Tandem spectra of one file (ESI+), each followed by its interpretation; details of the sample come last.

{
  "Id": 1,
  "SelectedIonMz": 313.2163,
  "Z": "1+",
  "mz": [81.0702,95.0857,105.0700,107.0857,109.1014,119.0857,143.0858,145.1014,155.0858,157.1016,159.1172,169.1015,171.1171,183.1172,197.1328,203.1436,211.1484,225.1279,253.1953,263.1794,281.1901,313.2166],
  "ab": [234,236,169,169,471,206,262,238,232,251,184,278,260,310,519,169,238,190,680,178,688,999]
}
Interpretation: The ion is C21H29O2+. RT 657 s.
Peak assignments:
m/z 81.0702 C6H9+
m/z 95.0857 C7H11+
m/z 105.0700 C8H9+
m/z 107.0857 C8H11+
m/z 109.1014 C8H13+
m/z 119.0857 C9H11+
m/z 143.0858 C11H11+
m/z 155.0858 C12H11+
m/z 157.1016 C12H13+
m/z 159.1172 C12H15+
m/z 169.1015 C13H13+
m/z 171.1171 C13H15+
m/z 183.1172 C14H15+
m/z 197.1328 C15H17+
m/z 203.1436 C14H19O+
m/z 211.1484 C16H19+
m/z 225.1279 C16H17O+
m/z 253.1953 C19H25+
m/z 263.1794 C20H23+
m/z 281.1901 C20H25O+
m/z 313.2166 precursor

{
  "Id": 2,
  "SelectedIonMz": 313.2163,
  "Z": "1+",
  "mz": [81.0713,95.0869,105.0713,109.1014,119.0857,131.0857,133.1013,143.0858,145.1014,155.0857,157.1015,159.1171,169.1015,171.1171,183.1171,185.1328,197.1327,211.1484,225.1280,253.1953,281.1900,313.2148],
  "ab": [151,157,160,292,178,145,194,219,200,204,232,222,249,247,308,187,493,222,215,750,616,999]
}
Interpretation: The ion is C21H29O2+. RT 638 s.
Peak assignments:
m/z 109.1014 C8H13+
m/z 119.0857 C9H11+
m/z 133.1013 C10H13+
m/z 143.0858 C11H11+
m/z 155.0857 C12H11+
m/z 157.1015 C12H13+
m/z 159.1171 C12H15+
m/z 169.1015 C13H13+
m/z 171.1171 C13H15+
m/z 183.1171 C14H15+
m/z 185.1328 C14H17+
m/z 197.1327 C15H17+
m/z 211.1484 C16H19+
m/z 225.1280 C16H17O+
m/z 253.1953 C19H25+
m/z 281.1900 C20H25O+
m/z 313.2148 precursor

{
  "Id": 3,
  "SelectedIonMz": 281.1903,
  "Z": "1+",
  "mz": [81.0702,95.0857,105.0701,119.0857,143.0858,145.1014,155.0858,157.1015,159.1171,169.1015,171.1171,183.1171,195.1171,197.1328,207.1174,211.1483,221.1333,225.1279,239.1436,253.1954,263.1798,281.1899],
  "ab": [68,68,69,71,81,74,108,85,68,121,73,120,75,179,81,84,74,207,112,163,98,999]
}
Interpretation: The ion is C20H25O+. RT 637 s.
Peak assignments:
m/z 81.0702 C6H9+
m/z 95.0857 C7H11+
m/z 105.0701 C8H9+
m/z 119.0857 C9H11+
m/z 143.0858 C11H11+
m/z 155.0858 C12H11+
m/z 157.1015 C12H13+
m/z 159.1171 C12H15+
m/z 169.1015 C13H13+
m/z 171.1171 C13H15+
m/z 183.1171 C14H15+
m/z 195.1171 C15H15+
m/z 197.1328 C15H17+
m/z 207.1174 C16H15+
m/z 211.1483 C16H19+
m/z 221.1333 C17H17+
m/z 225.1279 C16H17O+
m/z 239.1436 C17H19O+
m/z 253.1954 C19H25+
m/z 263.1798 C20H23+
m/z 281.1899 precursor

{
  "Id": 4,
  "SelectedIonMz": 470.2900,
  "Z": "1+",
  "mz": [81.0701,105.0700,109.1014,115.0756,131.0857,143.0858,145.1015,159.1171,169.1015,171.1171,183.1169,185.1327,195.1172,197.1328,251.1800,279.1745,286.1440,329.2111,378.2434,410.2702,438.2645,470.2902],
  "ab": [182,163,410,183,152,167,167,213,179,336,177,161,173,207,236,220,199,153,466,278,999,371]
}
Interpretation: The ion is C28H40NO5+. RT 647 s.
Peak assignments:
m/z 81.0701 C6H9+
m/z 105.0700 C8H9+
m/z 109.1014 C8H13+
m/z 115.0756 C6H11O2+
m/z 143.0858 C11H11+
m/z 159.1171 C12H15+
m/z 169.1015 C13H13+
m/z 171.1171 C13H15+
m/z 183.1169 C14H15+
m/z 185.1327 C14H17+
m/z 195.1172 C15H15+
m/z 197.1328 C15H17+
m/z 251.1800 C19H23+
m/z 279.1745 C20H23O+
m/z 286.1440 C17H20NO3+
m/z 329.2111 C21H29O3+
m/z 378.2434 C25H32NO2+
m/z 410.2702 C26H36NO3+
m/z 438.2645 C27H36NO4+
m/z 470.2902 precursor

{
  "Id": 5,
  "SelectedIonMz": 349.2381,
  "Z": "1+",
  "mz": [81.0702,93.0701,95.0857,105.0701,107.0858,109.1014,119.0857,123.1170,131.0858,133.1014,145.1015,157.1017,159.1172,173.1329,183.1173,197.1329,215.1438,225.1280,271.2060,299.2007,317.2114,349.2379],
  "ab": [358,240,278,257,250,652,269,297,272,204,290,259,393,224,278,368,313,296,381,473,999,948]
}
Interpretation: Level 3: related to the [M+H]+ ion of a known compound, CC(=O)OCC(=CC(=O)O)CCC1C(C=O)=CCC2C(C)(C)CCCC12C, with -CO (-27.9949 Da). Ion C21H33O4+, neutral C21H32O4. Treat the relationship as a lead only. RT 635 s.
Peak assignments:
m/z 81.0702 C6H9+
m/z 93.0701 C7H9+
m/z 95.0857 C7H11+
m/z 105.0701 C8H9+
m/z 107.0858 C8H11+
m/z 109.1014 C8H13+
m/z 119.0857 C9H11+
m/z 123.1170 C9H15+
m/z 133.1014 C10H13+
m/z 157.1017 C12H13+
m/z 159.1172 C12H15+
m/z 173.1329 C13H17+
m/z 183.1173 C14H15+
m/z 215.1438 C15H19O+
m/z 271.2060 C19H27O+
m/z 299.2007 C20H27O2+
m/z 317.2114 C20H29O3+
m/z 349.2379 precursor

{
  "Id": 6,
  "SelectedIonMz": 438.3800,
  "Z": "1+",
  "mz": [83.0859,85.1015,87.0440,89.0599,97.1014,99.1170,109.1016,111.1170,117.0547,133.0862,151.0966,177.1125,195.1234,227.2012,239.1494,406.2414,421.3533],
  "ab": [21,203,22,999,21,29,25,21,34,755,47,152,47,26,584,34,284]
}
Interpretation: Ion C23H52NO6+, likely [M+NH4]+ of C23H48O6; structure open. Class: Organooxygen compounds. RT 658 s.
Peak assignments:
m/z 85.1015 C6H13+
m/z 151.0966 C6H15O4+
m/z 195.1234 C8H19O5+
m/z 239.1494 C10H23O6+
m/z 421.3533 C23H49O6+
Chance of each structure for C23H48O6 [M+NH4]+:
2-[2-[2-[2-(2-tridecoxyethoxy)ethoxy]ethoxy]ethoxy]ethanol, CCCCCCCCCCCCCOCCOCCOCCOCCOCCO, p=0.30
other, p=0.70

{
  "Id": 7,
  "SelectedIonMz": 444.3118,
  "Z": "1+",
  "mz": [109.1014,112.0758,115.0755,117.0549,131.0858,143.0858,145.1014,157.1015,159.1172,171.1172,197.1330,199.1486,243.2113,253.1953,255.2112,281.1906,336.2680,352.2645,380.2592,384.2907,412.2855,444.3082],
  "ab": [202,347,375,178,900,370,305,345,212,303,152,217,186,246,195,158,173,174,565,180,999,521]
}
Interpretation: No annotation. RT 659 s.

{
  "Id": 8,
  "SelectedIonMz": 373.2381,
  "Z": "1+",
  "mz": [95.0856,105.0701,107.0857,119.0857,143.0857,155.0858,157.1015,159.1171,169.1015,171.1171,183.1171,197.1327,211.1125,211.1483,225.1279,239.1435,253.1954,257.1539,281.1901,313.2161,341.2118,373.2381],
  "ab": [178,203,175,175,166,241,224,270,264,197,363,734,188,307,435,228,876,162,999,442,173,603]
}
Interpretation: The ion is C23H33O4+. RT 637 s.
Peak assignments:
m/z 95.0856 C7H11+
m/z 105.0701 C8H9+
m/z 107.0857 C8H11+
m/z 119.0857 C9H11+
m/z 143.0857 C11H11+
m/z 155.0858 C12H11+
m/z 157.1015 C12H13+
m/z 159.1171 C12H15+
m/z 169.1015 C13H13+
m/z 171.1171 C13H15+
m/z 183.1171 C14H15+
m/z 197.1327 C15H17+
m/z 211.1125 C15H15O+
m/z 211.1483 C16H19+
m/z 225.1279 C16H17O+
m/z 239.1435 C17H19O+
m/z 253.1954 C19H25+
m/z 257.1539 C17H21O2+
m/z 281.1901 C20H25O+
m/z 313.2161 C21H29O2+
m/z 341.2118 C22H29O3+
m/z 373.2381 precursor

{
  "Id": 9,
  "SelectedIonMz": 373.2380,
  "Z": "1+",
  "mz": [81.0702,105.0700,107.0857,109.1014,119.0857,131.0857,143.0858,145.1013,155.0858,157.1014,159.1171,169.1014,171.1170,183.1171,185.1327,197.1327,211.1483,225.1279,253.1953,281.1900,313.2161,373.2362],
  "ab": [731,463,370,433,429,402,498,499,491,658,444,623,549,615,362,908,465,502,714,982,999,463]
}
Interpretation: The ion is C23H33O4+. RT 650 s.
Peak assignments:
m/z 81.0702 C6H9+
m/z 105.0700 C8H9+
m/z 107.0857 C8H11+
m/z 109.1014 C8H13+
m/z 119.0857 C9H11+
m/z 143.0858 C11H11+
m/z 155.0858 C12H11+
m/z 157.1014 C12H13+
m/z 159.1171 C12H15+
m/z 169.1014 C13H13+
m/z 171.1170 C13H15+
m/z 183.1171 C14H15+
m/z 185.1327 C14H17+
m/z 197.1327 C15H17+
m/z 211.1483 C16H19+
m/z 225.1279 C16H17O+
m/z 253.1953 C19H25+
m/z 281.1900 C20H25O+
m/z 313.2161 C21H29O2+
m/z 373.2362 precursor

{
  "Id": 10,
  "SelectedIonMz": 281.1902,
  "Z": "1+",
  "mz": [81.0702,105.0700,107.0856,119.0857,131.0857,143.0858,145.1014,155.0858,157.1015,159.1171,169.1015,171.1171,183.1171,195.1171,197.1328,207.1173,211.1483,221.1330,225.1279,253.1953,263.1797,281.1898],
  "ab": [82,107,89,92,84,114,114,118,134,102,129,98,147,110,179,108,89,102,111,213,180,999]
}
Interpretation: The ion is C20H25O+. RT 644 s.
Peak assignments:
m/z 81.0702 C6H9+
m/z 105.0700 C8H9+
m/z 107.0856 C8H11+
m/z 119.0857 C9H11+
m/z 143.0858 C11H11+
m/z 155.0858 C12H11+
m/z 157.1015 C12H13+
m/z 159.1171 C12H15+
m/z 169.1015 C13H13+
m/z 171.1171 C13H15+
m/z 183.1171 C14H15+
m/z 195.1171 C15H15+
m/z 197.1328 C15H17+
m/z 207.1173 C16H15+
m/z 211.1483 C16H19+
m/z 221.1330 C17H17+
m/z 225.1279 C16H17O+
m/z 253.1953 C19H25+
m/z 263.1797 C20H23+
m/z 281.1898 precursor

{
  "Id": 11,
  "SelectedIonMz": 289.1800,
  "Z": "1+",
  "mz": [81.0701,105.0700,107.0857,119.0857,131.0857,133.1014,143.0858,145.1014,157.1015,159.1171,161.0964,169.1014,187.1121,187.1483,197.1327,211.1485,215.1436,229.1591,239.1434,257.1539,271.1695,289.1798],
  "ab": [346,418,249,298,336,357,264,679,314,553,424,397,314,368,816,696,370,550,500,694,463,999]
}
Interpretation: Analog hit: 7-hydroxy-1,4a-dimethyl-9-oxo-7-propan-2-yl-2,3,4,4b,5,6,10,10a-octahydrophenanthrene-1-carboxylic acid | CC(C)C1(O)C=C2C(=O)CC3C(C)(C(=O)O)CCCC3(C)C2CC1 | [M+H-H2O]+ | delta -28.0313 | -C2H4. Ion formula C18H25O3+. The scaffold is a hypothesis. RT 632 s.
Peak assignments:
m/z 81.0701 C6H9+
m/z 105.0700 C8H9+
m/z 107.0857 C8H11+
m/z 119.0857 C9H11+
m/z 133.1014 C10H13+
m/z 143.0858 C11H11+
m/z 157.1015 C12H13+
m/z 159.1171 C12H15+
m/z 161.0964 C11H13O+
m/z 169.1014 C13H13+
m/z 187.1121 C13H15O+
m/z 187.1483 C14H19+
m/z 197.1327 C15H17+
m/z 211.1485 C16H19+
m/z 215.1436 C15H19O+
m/z 271.1695 C18H23O2+
m/z 289.1798 precursor

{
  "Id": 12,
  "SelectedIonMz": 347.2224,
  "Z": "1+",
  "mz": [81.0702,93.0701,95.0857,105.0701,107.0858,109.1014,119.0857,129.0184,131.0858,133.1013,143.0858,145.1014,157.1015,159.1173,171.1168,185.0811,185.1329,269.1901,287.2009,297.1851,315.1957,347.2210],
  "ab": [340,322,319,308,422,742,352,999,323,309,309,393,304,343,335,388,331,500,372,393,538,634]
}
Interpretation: The ion is C21H31O4+. RT 643 s.
Peak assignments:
m/z 81.0702 C6H9+
m/z 93.0701 C7H9+
m/z 95.0857 C7H11+
m/z 105.0701 C8H9+
m/z 107.0858 C8H11+
m/z 109.1014 C8H13+
m/z 119.0857 C9H11+
m/z 129.0184 C5H5O4+
m/z 133.1013 C10H13+
m/z 143.0858 C11H11+
m/z 157.1015 C12H13+
m/z 159.1173 C12H15+
m/z 171.1168 C13H15+
m/z 185.0811 C9H13O4+
m/z 185.1329 C14H17+
m/z 269.1901 C19H25O+
m/z 287.2009 C19H27O2+
m/z 297.1851 C20H25O2+
m/z 315.1957 C20H27O3+
m/z 347.2210 precursor

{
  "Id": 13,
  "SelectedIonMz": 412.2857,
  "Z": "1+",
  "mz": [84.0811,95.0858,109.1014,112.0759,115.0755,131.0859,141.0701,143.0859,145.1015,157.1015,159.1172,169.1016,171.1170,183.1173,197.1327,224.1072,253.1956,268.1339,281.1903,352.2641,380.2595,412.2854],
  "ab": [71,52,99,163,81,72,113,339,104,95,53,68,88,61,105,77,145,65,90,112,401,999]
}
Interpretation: The ion is C26H38NO3+. RT 659 s.
Peak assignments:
m/z 84.0811 C5H10N+
m/z 95.0858 C7H11+
m/z 109.1014 C8H13+
m/z 112.0759 C6H10NO+
m/z 115.0755 C6H11O2+
m/z 141.0701 C11H9+
m/z 143.0859 C11H11+
m/z 157.1015 C12H13+
m/z 159.1172 C12H15+
m/z 169.1016 C13H13+
m/z 171.1170 C13H15+
m/z 183.1173 C14H15+
m/z 197.1327 C15H17+
m/z 224.1072 C15H14NO+
m/z 253.1956 C19H25+
m/z 268.1339 C17H18NO2+
m/z 281.1903 C20H25O+
m/z 352.2641 C24H34NO+
m/z 380.2595 C25H34NO2+
m/z 412.2854 precursor

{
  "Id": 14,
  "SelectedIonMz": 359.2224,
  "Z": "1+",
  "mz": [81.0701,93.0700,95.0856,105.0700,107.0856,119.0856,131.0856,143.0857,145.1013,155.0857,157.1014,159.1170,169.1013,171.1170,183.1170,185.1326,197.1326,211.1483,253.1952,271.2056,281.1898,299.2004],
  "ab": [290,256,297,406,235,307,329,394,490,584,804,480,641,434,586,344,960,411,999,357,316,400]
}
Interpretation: The ion is C22H31O4+. RT 643 s.
Peak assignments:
m/z 81.0701 C6H9+
m/z 93.0700 C7H9+
m/z 95.0856 C7H11+
m/z 105.0700 C8H9+
m/z 107.0856 C8H11+
m/z 119.0856 C9H11+
m/z 143.0857 C11H11+
m/z 155.0857 C12H11+
m/z 157.1014 C12H13+
m/z 159.1170 C12H15+
m/z 169.1013 C13H13+
m/z 171.1170 C13H15+
m/z 183.1170 C14H15+
m/z 185.1326 C14H17+
m/z 197.1326 C15H17+
m/z 211.1483 C16H19+
m/z 253.1952 C19H25+
m/z 271.2056 C19H27O+
m/z 281.1898 C20H25O+
m/z 299.2004 C20H27O2+

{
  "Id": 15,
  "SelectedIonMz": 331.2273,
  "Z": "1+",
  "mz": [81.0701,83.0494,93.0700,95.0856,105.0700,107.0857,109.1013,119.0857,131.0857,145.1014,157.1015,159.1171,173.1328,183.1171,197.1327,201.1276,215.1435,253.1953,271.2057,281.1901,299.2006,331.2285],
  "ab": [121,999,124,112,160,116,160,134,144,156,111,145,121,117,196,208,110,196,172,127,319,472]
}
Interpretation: The ion is C21H31O3+. RT 640 s.
Peak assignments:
m/z 81.0701 C6H9+
m/z 83.0494 C5H7O+
m/z 93.0700 C7H9+
m/z 95.0856 C7H11+
m/z 105.0700 C8H9+
m/z 107.0857 C8H11+
m/z 109.1013 C8H13+
m/z 119.0857 C9H11+
m/z 157.1015 C12H13+
m/z 159.1171 C12H15+
m/z 173.1328 C13H17+
m/z 183.1171 C14H15+
m/z 197.1327 C15H17+
m/z 201.1276 C14H17O+
m/z 215.1435 C15H19O+
m/z 253.1953 C19H25+
m/z 271.2057 C19H27O+
m/z 281.1901 C20H25O+
m/z 299.2006 C20H27O2+
m/z 331.2285 precursor

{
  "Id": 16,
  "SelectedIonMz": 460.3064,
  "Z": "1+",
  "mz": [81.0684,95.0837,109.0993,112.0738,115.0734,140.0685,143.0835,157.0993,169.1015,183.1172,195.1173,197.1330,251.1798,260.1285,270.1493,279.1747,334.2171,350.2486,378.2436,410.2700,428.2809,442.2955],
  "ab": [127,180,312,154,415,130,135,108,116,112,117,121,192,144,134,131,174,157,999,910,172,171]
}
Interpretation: The ion is C27H42NO5+. RT 649 s.
Peak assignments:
m/z 169.1015 C13H13+
m/z 183.1172 C14H15+
m/z 195.1173 C15H15+
m/z 197.1330 C15H17+
m/z 251.1798 C19H23+
m/z 260.1285 C15H18NO3+
m/z 270.1493 C17H20NO2+
m/z 350.2486 C24H32NO+
m/z 378.2436 C25H32NO2+
m/z 410.2700 C26H36NO3+
m/z 428.2809 C26H38NO4+
m/z 442.2955 C27H40NO4+

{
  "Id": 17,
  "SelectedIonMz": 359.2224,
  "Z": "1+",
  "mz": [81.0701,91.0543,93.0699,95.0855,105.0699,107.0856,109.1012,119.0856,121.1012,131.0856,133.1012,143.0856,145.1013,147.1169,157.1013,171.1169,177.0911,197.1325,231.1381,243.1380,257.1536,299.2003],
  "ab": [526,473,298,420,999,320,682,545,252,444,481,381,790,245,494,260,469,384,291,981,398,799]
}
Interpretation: The ion is C22H31O4+. RT 630 s.
Peak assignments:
m/z 81.0701 C6H9+
m/z 91.0543 C7H7+
m/z 93.0699 C7H9+
m/z 95.0855 C7H11+
m/z 105.0699 C8H9+
m/z 107.0856 C8H11+
m/z 109.1012 C8H13+
m/z 119.0856 C9H11+
m/z 121.1012 C9H13+
m/z 133.1012 C10H13+
m/z 143.0856 C11H11+
m/z 147.1169 C11H15+
m/z 157.1013 C12H13+
m/z 171.1169 C13H15+
m/z 177.0911 C11H13O2+
m/z 197.1325 C15H17+
m/z 231.1381 C15H19O2+
m/z 243.1380 C16H19O2+
m/z 257.1536 C17H21O2+
m/z 299.2003 C20H27O2+

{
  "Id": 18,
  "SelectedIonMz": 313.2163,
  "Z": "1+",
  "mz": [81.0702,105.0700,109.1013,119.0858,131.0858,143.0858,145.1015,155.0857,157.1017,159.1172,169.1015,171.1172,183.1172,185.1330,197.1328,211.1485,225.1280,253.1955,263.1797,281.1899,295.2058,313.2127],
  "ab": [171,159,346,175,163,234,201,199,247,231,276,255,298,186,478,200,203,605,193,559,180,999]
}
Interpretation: No annotation. RT 651 s.

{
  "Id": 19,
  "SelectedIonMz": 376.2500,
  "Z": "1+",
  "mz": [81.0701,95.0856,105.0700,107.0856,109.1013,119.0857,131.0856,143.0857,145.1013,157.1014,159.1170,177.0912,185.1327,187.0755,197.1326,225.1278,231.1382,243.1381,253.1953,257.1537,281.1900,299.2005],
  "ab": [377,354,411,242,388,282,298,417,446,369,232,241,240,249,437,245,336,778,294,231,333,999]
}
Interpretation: Ion C22H34NO4+, likely [M+NH4]+ of C22H30O4; structure open. RT 633 s.
Peak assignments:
m/z 81.0701 C6H9+
m/z 95.0856 C7H11+
m/z 105.0700 C8H9+
m/z 107.0856 C8H11+
m/z 109.1013 C8H13+
m/z 119.0857 C9H11+
m/z 143.0857 C11H11+
m/z 157.1014 C12H13+
m/z 159.1170 C12H15+
m/z 177.0912 C11H13O2+
m/z 185.1327 C14H17+
m/z 187.0755 C12H11O2+
m/z 197.1326 C15H17+
m/z 231.1382 C15H19O2+
m/z 243.1381 C16H19O2+
m/z 253.1953 C19H25+
m/z 257.1537 C17H21O2+
m/z 281.1900 C20H25O+
m/z 299.2005 C20H27O2+

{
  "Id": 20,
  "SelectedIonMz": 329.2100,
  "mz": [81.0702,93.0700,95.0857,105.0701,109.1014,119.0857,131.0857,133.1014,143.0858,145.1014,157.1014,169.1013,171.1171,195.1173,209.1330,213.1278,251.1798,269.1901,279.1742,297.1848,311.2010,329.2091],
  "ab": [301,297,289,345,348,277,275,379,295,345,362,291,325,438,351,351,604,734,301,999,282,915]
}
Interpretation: Not annotated. RT 636 s.

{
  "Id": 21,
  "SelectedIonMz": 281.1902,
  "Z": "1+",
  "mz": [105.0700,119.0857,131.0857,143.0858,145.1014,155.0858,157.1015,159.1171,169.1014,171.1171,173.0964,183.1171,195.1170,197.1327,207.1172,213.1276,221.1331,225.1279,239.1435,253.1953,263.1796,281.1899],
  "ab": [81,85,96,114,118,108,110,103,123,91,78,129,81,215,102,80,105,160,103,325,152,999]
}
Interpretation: The ion is C20H25O+. RT 650 s.
Peak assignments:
m/z 105.0700 C8H9+
m/z 119.0857 C9H11+
m/z 143.0858 C11H11+
m/z 155.0858 C12H11+
m/z 157.1015 C12H13+
m/z 159.1171 C12H15+
m/z 169.1014 C13H13+
m/z 171.1171 C13H15+
m/z 173.0964 C12H13O+
m/z 183.1171 C14H15+
m/z 195.1170 C15H15+
m/z 197.1327 C15H17+
m/z 207.1172 C16H15+
m/z 213.1276 C15H17O+
m/z 221.1331 C17H17+
m/z 225.1279 C16H17O+
m/z 239.1435 C17H19O+
m/z 253.1953 C19H25+
m/z 263.1796 C20H23+
m/z 281.1899 precursor

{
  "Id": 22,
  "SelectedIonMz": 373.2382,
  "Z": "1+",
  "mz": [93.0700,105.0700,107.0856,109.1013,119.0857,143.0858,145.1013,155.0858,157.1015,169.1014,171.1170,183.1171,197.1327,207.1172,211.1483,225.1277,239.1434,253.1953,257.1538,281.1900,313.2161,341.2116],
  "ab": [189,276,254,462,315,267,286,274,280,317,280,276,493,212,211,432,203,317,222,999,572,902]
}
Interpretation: The ion is C23H33O4+. RT 656 s.
Peak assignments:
m/z 93.0700 C7H9+
m/z 105.0700 C8H9+
m/z 107.0856 C8H11+
m/z 109.1013 C8H13+
m/z 119.0857 C9H11+
m/z 143.0858 C11H11+
m/z 155.0858 C12H11+
m/z 157.1015 C12H13+
m/z 169.1014 C13H13+
m/z 171.1170 C13H15+
m/z 183.1171 C14H15+
m/z 197.1327 C15H17+
m/z 211.1483 C16H19+
m/z 225.1277 C16H17O+
m/z 239.1434 C17H19O+
m/z 253.1953 C19H25+
m/z 257.1538 C17H21O2+
m/z 281.1900 C20H25O+
m/z 313.2161 C21H29O2+
m/z 341.2116 C22H29O3+

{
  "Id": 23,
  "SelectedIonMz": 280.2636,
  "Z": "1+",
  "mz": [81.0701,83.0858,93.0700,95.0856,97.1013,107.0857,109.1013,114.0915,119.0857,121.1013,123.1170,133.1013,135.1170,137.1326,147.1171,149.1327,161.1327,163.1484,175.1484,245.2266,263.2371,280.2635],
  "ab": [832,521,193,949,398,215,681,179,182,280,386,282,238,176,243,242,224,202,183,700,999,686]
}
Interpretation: The ion is C18H34NO+. Class: Fatty Acyls. RT 654 s.
Peak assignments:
m/z 81.0701 C6H9+
m/z 83.0858 C6H11+
m/z 93.0700 C7H9+
m/z 95.0856 C7H11+
m/z 97.1013 C7H13+
m/z 107.0857 C8H11+
m/z 109.1013 C8H13+
m/z 114.0915 C6H12NO+
m/z 119.0857 C9H11+
m/z 121.1013 C9H13+
m/z 123.1170 C9H15+
m/z 133.1013 C10H13+
m/z 135.1170 C10H15+
m/z 137.1326 C10H17+
m/z 147.1171 C11H15+
m/z 149.1327 C11H17+
m/z 163.1484 C12H19+
m/z 245.2266 C18H29+
m/z 263.2371 C18H31O+
m/z 280.2635 precursor

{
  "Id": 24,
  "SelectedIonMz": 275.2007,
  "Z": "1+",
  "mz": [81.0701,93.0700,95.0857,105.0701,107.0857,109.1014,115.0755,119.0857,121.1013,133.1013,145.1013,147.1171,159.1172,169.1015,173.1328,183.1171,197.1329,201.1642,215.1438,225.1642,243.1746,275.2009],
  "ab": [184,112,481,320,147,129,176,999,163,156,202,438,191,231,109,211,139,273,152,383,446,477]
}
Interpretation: The ion is C18H27O2+. RT 631 s.
Peak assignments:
m/z 81.0701 C6H9+
m/z 93.0700 C7H9+
m/z 95.0857 C7H11+
m/z 105.0701 C8H9+
m/z 107.0857 C8H11+
m/z 109.1014 C8H13+
m/z 115.0755 C6H11O2+
m/z 119.0857 C9H11+
m/z 121.1013 C9H13+
m/z 133.1013 C10H13+
m/z 147.1171 C11H15+
m/z 159.1172 C12H15+
m/z 173.1328 C13H17+
m/z 197.1329 C15H17+
m/z 201.1642 C15H21+
m/z 215.1438 C15H19O+
m/z 225.1642 C17H21+
m/z 243.1746 C17H23O+
m/z 275.2009 precursor

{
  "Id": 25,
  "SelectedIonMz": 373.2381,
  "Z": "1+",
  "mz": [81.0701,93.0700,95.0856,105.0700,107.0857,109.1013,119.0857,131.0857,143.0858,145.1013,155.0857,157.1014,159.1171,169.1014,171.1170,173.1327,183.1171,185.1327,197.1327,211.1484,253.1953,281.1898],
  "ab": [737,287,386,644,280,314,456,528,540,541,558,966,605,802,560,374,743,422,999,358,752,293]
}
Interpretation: The ion is C23H33O4+. RT 643 s.
Peak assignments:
m/z 81.0701 C6H9+
m/z 93.0700 C7H9+
m/z 95.0856 C7H11+
m/z 105.0700 C8H9+
m/z 107.0857 C8H11+
m/z 109.1013 C8H13+
m/z 119.0857 C9H11+
m/z 143.0858 C11H11+
m/z 155.0857 C12H11+
m/z 157.1014 C12H13+
m/z 159.1171 C12H15+
m/z 169.1014 C13H13+
m/z 171.1170 C13H15+
m/z 173.1327 C13H17+
m/z 183.1171 C14H15+
m/z 185.1327 C14H17+
m/z 197.1327 C15H17+
m/z 211.1484 C16H19+
m/z 253.1953 C19H25+
m/z 281.1898 C20H25O+

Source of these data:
Source given for the study: environmental samples
Mass spectrometer: Q Exactive
Sample: extract: solid-phase extraction (PPL); setting: coral reef, Moorea; material: reef seawater dissolved organic matter (PPL extract)
Study: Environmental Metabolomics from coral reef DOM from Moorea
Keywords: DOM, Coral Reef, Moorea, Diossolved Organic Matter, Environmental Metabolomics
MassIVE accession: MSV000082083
